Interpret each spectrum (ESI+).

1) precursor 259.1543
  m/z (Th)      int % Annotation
   95.0492         33   C6H7O+
   95.0855         37   C7H11+
   97.0649         74   C6H9O+
   99.0441         48  C5H7O2+
  100.0394         32
  101.0598        100  C5H9O2+
  111.0806         67  C7H11O+
  139.0757         36 C8H11O2+
  146.0450         78
  149.0963         37 C10H13O+
  165.0911         36 C10H13O2+ (loss of C3H10O3)
  167.1068         49 C10H15O2+ (loss of C3H8O3)
  179.1069         39 C11H15O2+ (loss of C2H8O3)
  205.1225         50 C13H17O2+ (loss of 3 H2O)
  207.1019         56 C12H15O3+ (loss of CH8O2)
  223.1329         69 C13H19O3+ (loss of 2 H2O)
  225.1122         70 C12H17O4+ (loss of CH6O)
  243.1227         69 C12H19O5+ (loss of CH4)
-> Ion formula C13H23O5+; adduct and structure open. It comes off at 2.4 min.

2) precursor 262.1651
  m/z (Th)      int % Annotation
   70.0654         20
   81.0700         53    C6H9+
  101.0598         29  C5H9O2+
  116.0707         20
  120.0810         17
  129.0548         20  C6H9O3+
  149.0962         14 C10H13O+
  163.1117         24 C11H15O+ (loss of CH9NO4)
  167.1067         60 C10H15O2+ (loss of C2H9NO3)
  179.1068         34 C11H15O2+ (loss of CH9NO3)
  181.1225         15 C11H17O2+ (loss of CH7NO3)
  191.1069         37 C12H15O2+ (loss of H9NO3)
  197.1176         47 C11H17O3+ (loss of CH7NO2)
  209.1174        100 C12H17O3+ (loss of 2 H2O + NH3)
  210.1208         14
  227.1277         44 C12H19O4+ (loss of H2O + NH3)
  245.1383         99 C12H21O5+ (loss of NH3)
  246.1416         14
-> Ion formula C12H24NO5+; adduct and structure open. It comes off at 2.3 min.

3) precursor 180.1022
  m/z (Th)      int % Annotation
   55.0547         32    C4H7+
   80.0497        100   C5H6N+
   83.0493         14 C5H7O+ (loss of C5H7NO)
   85.0285          6 C4H5O2+ (loss of C6H9N)
   93.0699          7 C7H9+ (loss of C3H5NO2)
   94.0652         10 C6H8N+ (loss of C4H6O2)
  101.0598         50 C5H9O2+ (loss of C5H5N)
  107.0856          6 C8H11+ (loss of C2H3NO2)
  111.9685         11
  119.0858          7 C9H11+ (loss of CH3NO2)
  121.1014          8 C9H13+ (loss of CHNO2)
  123.0806          9 C8H11O+ (loss of C2H3NO)
  133.1015         16
  135.0807         11 C9H11O+ (loss of CH3NO)
  139.0393         13
  150.0915         12 C9H12NO+ (loss of CH2O)
  163.0754         33 C10H11O2+ (loss of NH3)
  180.1021         96 precursor
-> Ion formula C10H14NO2+; adduct and structure open. It comes off at 2.4 min.

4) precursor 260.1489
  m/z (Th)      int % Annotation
   81.0700         49    C6H9+
   97.0649         53   C6H9O+
   99.0441         35  C5H7O2+
  100.0394         53 C4H6NO2+
  101.0598         71  C5H9O2+
  111.0806         50  C7H11O+
  146.0450        100 C5H8NO4+
  163.1118         35 C11H15O+ (loss of CH7NO4)
  165.0912         35 C10H13O2+ (loss of C2H9NO3)
  167.1068         88 C10H15O2+ (loss of C2H7NO3)
  179.1069         57 C11H15O2+ (loss of CH7NO3)
  197.1177         48 C11H17O3+ (loss of CH5NO2)
  207.1019         55 C12H15O3+ (loss of 2 H2O + NH3)
  209.1176         91
  225.1122         72 C12H17O4+ (loss of H2O + NH3)
  227.1278         72
  243.1228         74 C12H19O5+ (loss of NH3)
  245.1384         84
-> Ion formula C12H22NO5+; adduct and structure open. It comes off at 2.4 min.

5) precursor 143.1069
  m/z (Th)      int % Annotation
   55.0547         20 C4H7+ (loss of C4H8O2)
   57.0704         17 C4H9+ (loss of C4H6O2)
   71.0494        100 C4H7O+ (loss of C4H8O)
   73.0650         14 C4H9O+ (loss of C4H6O)
   81.0700         14 C6H9+ (loss of C2H6O2)
   83.0492         15 C5H7O+ (loss of C3H8O)
   84.9598         49
   85.0649         58 C5H9O+ (loss of C3H6O)
   97.1012         23 C7H13+ (loss of CH2O2)
   98.0601         14
   99.0441         34 C5H7O2+ (loss of C3H8)
  100.1121         28
  107.0856         56 C8H11+ (loss of 2 H2O)
  114.1153         43
  120.0238         29
  121.9664         18
  125.0963         43 C8H13O+ (loss of H2O)
  143.1069         17 precursor
-> Ion formula C8H15O2+; adduct and structure open. It comes off at 2.4 min.

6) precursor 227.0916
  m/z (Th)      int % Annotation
   55.0183          7   C3H3O+
   73.0287         43  C3H5O2+
   93.0699          6    C7H9+
   95.0492         11   C6H7O+
   99.0441         10  C5H7O2+
  105.0700          5    C8H9+
  107.0856          6   C8H11+
  109.0649          7   C7H9O+
  123.0442         12  C7H7O2+
  123.0806          8  C8H11O+
  140.0471         54 C7H8O3+•
  149.0964          5 C10H13O+ (loss of CH2O4)
  155.0704         90 C8H11O3+ (loss of C3H4O2)
  156.0736         10
  181.0497        100 C9H9O4+ (loss of C2H6O)
  182.0532         10
  209.0811         25 C11H13O4+ (loss of H2O)
  227.0927         17 precursor
-> Ion C11H15O5+, likely [M+H]+ of C11H14O5; structure open. It comes off at 2.4 min.
Chance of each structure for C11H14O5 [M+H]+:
COc1cc(C(=O)CCO)cc(OC)c1O, p=44%
COc1cc(C(=O)CCO)cc(CO)c1O, p=3%
something else, p=53%

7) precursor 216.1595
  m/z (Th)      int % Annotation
   81.0700         12    C6H9+
   93.0699         19    C7H9+
   99.0441         19  C5H7O2+
  102.0550        100 C4H8NO2+
  107.0856         10   C8H11+
  111.0805         52  C7H11O+
  127.0756         11 C7H11O2+ (loss of C4H11NO)
  135.0807         15 C9H11O+ (loss of C2H11NO2)
  139.0757         36 C8H11O2+ (loss of C3H11NO)
  153.0910         11 C9H13O2+ (loss of C2H9NO)
  155.1067         14 C9H15O2+ (loss of C2H7NO)
  165.0911         17
  180.1384         21 C11H18NO+ (loss of 2 H2O)
  181.0860         11
  183.1019         69
  198.1493         59 C11H20NO2+ (loss of H2O)
  199.0969         12
  216.1594         34 precursor
-> Ion formula C11H22NO3+; adduct and structure open. It comes off at 2.3 min.

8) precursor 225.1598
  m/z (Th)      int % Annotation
   95.0491          5   C6H7O+
   99.0441          7  C5H7O2+
  107.0856          4   C8H11+
  109.0649          4   C7H9O+
  119.0857          6   C9H11+
  121.1013          7   C9H13+
  123.0806         10  C8H11O+
  125.0963          3  C8H13O+
  143.1069          4 C8H15O2+ (loss of C4H6N2)
  149.0962          8 C10H13O+ (loss of C2H8N2O)
  155.0703          5
  161.1324          4
  165.1275          3 C11H17O+ (loss of CH4N2O)
  179.1543          4 C11H19N2+ (loss of CH2O2)
  181.0497          5
  207.1493         61 C12H19N2O+ (loss of H2O)
  208.1528          9
  225.1597        100 precursor
-> Ion C12H21N2O2+, likely [M+H]+ of C12H20N2O2; structure open. It comes off at 2.4 min.

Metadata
Sample origin: Homo sapiens
Instrument: Q Exactive
Study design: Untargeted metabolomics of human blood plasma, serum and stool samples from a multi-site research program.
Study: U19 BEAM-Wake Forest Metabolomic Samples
